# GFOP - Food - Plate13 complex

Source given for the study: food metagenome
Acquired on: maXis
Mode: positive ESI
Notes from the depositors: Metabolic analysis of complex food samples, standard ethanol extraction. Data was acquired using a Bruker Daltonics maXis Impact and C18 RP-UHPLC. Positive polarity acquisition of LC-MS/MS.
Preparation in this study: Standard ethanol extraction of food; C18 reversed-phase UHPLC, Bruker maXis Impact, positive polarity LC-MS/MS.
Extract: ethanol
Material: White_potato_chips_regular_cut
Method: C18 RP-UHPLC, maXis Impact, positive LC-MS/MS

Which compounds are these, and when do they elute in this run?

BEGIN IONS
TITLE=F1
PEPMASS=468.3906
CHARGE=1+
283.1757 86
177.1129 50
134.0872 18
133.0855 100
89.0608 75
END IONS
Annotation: Likely formula C24H50O7 ([M+NH4]+, ion C24H54NO7+). Likely class: Organooxygen compounds. Confidence 0.99. Retention 7.8 min.
Chance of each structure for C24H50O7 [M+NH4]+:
- Hexaethylene glycol monododecyl ether, CCCCCCCCCCCCOCCOCCOCCOCCOCCOCCO (46%)
- something else (54%)

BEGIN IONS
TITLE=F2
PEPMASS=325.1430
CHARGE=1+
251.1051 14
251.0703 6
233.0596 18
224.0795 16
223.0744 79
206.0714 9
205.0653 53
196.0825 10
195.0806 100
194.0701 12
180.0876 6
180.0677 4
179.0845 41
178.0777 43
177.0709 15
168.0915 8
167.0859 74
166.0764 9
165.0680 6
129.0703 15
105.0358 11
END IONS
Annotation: Assigned ions: 223.0744 C15H11O2+, 205.0653 C15H9O+, 195.0806 C14H11O+, 167.0859 C13H11+. Likely formula C20H20O4 ([M+H]+, ion C20H21O4+). Confidence 0.95. Retention 7.1 min.
Chance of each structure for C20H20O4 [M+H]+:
- diethyl (E)-2,3-diphenylbut-2-enedioate, CCOC(=O)C(=C(C(=O)OCC)c1ccccc1)c1ccccc1 (34%)
- something else (66%)

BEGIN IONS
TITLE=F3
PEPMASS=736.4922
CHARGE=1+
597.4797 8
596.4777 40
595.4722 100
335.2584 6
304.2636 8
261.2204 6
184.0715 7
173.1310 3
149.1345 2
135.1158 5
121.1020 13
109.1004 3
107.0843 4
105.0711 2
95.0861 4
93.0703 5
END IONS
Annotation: The ion is C41H71NO8P+. Likely class: Glycerophospholipids. Confidence 1.00. Retention 9.7 min.

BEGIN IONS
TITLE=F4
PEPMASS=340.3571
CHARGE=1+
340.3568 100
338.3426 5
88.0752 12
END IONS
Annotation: Likely formula C22H45NO ([M+H]+, ion C22H46NO+). Confidence 0.93. Retention 10.0 min.
Chance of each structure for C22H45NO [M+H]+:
- 4-octadecylmorpholine, CCCCCCCCCCCCCCCCCCN1CCOCC1 (15%)
- N-octadecylbutanamide, CCCCCCCCCCCCCCCCCCNC(=O)CCC (4%)
- something else (81%)

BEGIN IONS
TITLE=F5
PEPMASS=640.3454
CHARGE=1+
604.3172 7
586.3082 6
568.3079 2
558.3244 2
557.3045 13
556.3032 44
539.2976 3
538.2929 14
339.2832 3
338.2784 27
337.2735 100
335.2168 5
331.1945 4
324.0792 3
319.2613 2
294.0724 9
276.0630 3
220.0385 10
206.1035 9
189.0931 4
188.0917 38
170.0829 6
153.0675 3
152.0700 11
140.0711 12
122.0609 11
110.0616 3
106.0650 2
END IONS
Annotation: Fragment formulas: 556.3032 C28H47NO8P+, 538.2929 C28H45NO7P+, 337.2735 C21H37O3+, 188.0917 C8H14NO4+. Likely formula C29H54NO12P ([M+H]+, ion C29H55NO12P+). Confidence 0.98. Retention 6.6 min.
Chance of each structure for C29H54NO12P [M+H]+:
- CCCCCC=CCC=CCCCCCCCC(=O)OCC(O)COP(=O)(O)OCCNCC1(O)OCC(O)C(O)C1O (44%)
- CCCCCC=CCC=CCCCCCCCC(=O)OC(CO)COP(=O)(O)OCCNCC1(O)OCC(O)C(O)C1O (27%)
- Hexosyl LPE 18:2, CCCCCC=CCC=CCCCCCCCC(=O)OC(CO)COP(=O)(O)OCCNC1OC(CO)C(O)C(O)C1O (6%)
- something else (23%)

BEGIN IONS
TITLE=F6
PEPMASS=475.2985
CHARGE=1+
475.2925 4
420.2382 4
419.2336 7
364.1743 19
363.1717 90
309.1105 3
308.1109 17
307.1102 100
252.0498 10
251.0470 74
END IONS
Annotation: Fragment formulas: 363.1717 C20H28O4P+, 307.1102 C16H20O4P+, 251.0470 C12H12O4P+. Likely formula C28H43O4P ([M+H]+, ion C28H44O4P+). Likely class: Organic phosphoric acids and derivatives. Confidence 0.90. Retention 8.3 min.
Chance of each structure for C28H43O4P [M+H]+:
- bis(2,4-ditert-butylphenyl) hydrogen phosphate, CC(C)(C)c1ccc(OP(=O)(O)Oc2ccc(C(C)(C)C)cc2C(C)(C)C)c(C(C)(C)C)c1 (30%)
- bis(2,6-ditert-butylphenyl) hydrogen phosphate, CC(C)(C)c1cccc(C(C)(C)C)c1OP(=O)(O)Oc1c(C(C)(C)C)cccc1C(C)(C)C (7%)
- CC(C)(C)CC(C)(C)c1ccc(OP(=O)(O)Oc2ccc(C(C)(C)CC(C)(C)C)cc2)cc1 (4%)
- bis(3,5-ditert-butylphenyl) hydrogen phosphate, CC(C)(C)c1cc(OP(=O)(O)Oc2cc(C(C)(C)C)cc(C(C)(C)C)c2)cc(C(C)(C)C)c1 (3%)
- something else (56%)

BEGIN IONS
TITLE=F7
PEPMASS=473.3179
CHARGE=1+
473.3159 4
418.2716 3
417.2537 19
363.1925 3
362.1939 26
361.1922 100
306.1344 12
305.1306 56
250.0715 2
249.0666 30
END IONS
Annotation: Fragments: 417.2537 C25H38O3P+, 361.1922 C21H30O3P+, 305.1306 C17H22O3P+, 249.0666 C13H14O3P+. Likely formula C29H45O3P ([M+H]+, ion C29H46O3P+). Likely class: Benzene and substituted derivatives. Confidence 0.94. Retention 9.8 min.
Chance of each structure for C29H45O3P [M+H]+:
- CC(C)(C)c1ccc(OP(C)(=O)Oc2ccc(C(C)(C)C)cc2C(C)(C)C)c(C(C)(C)C)c1 (25%)
- bis(2,4-ditert-butylphenyl) methyl phosphite, COP(Oc1ccc(C(C)(C)C)cc1C(C)(C)C)Oc1ccc(C(C)(C)C)cc1C(C)(C)C (14%)
- Cc1cc(C(C)(C)C)c(OP(O)Oc2ccc(C(C)(C)C)cc2C(C)(C)C)c(C(C)(C)C)c1 (11%)
- something else (50%)

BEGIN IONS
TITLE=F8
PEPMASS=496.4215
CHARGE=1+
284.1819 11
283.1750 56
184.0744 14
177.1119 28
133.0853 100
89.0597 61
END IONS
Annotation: Likely formula C26H54O7 ([M+NH4]+, ion C26H58NO7+). Likely class: Organooxygen compounds. Confidence 0.90. Retention 8.5 min.
Chance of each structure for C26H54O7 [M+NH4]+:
- 3,6,9,12,15,18-Hexaoxadotriacontan-1-ol, CCCCCCCCCCCCCCOCCOCCOCCOCCOCCOCCO (30%)
- CCCCCCCCCCCCC(C)OCCOCCOCCOCCOCCOCCO (in silico) (7%)
- something else (63%)

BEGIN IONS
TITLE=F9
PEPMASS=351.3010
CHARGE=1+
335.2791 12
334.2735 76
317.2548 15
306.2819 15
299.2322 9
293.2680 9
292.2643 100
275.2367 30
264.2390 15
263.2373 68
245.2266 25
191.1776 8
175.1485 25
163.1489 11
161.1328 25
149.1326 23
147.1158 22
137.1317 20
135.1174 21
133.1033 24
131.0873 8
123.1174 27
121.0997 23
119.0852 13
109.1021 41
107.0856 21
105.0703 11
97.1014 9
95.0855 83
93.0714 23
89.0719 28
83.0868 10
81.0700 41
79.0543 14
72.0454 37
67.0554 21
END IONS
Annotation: Ion formula probably C21H39N2O2+. Confidence 0.57. Retention 7.4 min.

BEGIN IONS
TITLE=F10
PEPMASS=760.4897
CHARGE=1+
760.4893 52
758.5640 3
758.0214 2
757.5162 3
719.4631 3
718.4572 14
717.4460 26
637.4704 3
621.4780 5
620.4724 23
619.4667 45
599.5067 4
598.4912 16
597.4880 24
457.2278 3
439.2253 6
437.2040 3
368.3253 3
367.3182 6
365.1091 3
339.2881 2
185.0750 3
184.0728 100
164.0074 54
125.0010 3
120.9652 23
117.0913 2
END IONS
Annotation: Assigned ions: 717.4460 C39H67NaO8P+, 439.2253 C23H36O6P+, 367.3182 C21H44NaO3+, 164.0074 C2H8NNaO4P+. The ion is C41H72NNaO8P+. Confidence 0.98. Retention 10.1 min.

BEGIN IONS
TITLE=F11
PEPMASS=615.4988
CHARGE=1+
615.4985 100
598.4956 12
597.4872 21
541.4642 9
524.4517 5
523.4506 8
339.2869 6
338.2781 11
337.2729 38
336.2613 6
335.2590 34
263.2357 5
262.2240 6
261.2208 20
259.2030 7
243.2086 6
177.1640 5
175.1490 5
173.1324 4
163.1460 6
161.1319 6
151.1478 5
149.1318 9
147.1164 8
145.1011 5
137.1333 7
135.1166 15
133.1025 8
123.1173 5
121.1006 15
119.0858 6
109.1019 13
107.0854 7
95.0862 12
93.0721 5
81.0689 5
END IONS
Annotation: Assigned ions: 337.2729 C21H37O3+, 335.2590 C21H35O3+. Ion formula probably C39H67O5+. Retention 9.9 min.

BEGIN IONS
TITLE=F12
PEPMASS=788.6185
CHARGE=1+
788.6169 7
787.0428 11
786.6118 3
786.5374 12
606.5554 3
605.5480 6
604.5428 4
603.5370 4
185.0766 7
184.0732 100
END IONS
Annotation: Level 3: PC 36:1 | C44H86NO8P | [M+H]+. Retention 10.1 min.

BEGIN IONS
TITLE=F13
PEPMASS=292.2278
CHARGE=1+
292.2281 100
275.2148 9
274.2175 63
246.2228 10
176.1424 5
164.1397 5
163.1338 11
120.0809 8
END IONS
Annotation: Assigned ions: 274.2175 C18H28NO+, 120.0809 C8H10N+. Likely formula C18H29NO2 ([M+H]+, ion C18H30NO2+). Confidence 0.99. Retention 4.7 min.

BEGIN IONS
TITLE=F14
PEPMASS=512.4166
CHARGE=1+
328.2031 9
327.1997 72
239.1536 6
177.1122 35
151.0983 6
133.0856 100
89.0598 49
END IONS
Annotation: Peaks explained: 327.1997 C14H31O8+, 177.1122 C8H17O4+, 133.0856 C6H13O3+, 89.0598 C4H9O2+. Likely formula C26H54O8 ([M+NH4]+, ion C26H58NO8+). Confidence 0.95. Retention 7.8 min.
Chance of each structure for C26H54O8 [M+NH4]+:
- Dodecylheptaglycol, CCCCCCCCCCCCOCCOCCOCCOCCOCCOCCOCCO (30%)
- CCCCCCCCCCC(C)OCCOCCOCCOCCOCCOCCOCCO (in silico) (5%)
- something else (65%)

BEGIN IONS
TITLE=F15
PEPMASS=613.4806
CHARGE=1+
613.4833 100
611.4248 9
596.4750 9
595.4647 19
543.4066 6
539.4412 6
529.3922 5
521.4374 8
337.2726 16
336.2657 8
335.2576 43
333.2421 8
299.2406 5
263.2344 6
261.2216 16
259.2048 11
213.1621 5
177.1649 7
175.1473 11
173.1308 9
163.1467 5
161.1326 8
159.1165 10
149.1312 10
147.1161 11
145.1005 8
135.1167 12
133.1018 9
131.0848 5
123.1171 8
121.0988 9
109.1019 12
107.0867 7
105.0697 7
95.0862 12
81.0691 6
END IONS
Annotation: Fragment formulas: 335.2576 C21H35O3+, 261.2216 C18H29O+. Likely formula C39H64O5 ([M+H]+, ion C39H65O5+). Likely class: Glycerolipids. Confidence 0.97. Retention 10.2 min.

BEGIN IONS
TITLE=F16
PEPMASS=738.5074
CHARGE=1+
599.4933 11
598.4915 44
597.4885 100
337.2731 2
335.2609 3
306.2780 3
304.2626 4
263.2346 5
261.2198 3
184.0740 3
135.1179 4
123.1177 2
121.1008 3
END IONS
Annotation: phosphatidylethanolamine; PE 36:5; C41H72NO8P; [M+H]+. Retention 10.1 min.

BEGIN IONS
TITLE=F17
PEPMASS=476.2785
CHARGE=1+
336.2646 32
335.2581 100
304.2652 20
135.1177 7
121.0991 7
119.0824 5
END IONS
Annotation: Peaks explained: 336.2646 C17H39NO3P+, 335.2581 C21H35O3+. LPE 18:3, C23H42NO7P, [M+H]+; lysophosphatidylethanolamine by its class-specific fragments. Retention 6.5 min.

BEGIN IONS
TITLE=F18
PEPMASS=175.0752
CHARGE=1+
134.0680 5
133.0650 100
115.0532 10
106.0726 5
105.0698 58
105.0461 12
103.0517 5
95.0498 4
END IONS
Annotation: The ion is C11H11O2+. Confidence 1.00. Retention 5.6 min.
Chance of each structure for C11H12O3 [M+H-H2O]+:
- [4-[(1S)-1-hydroxyprop-2-enyl]phenyl] acetate, C=CC(O)c1ccc(OC(C)=O)cc1 (18%)
- something else (82%)
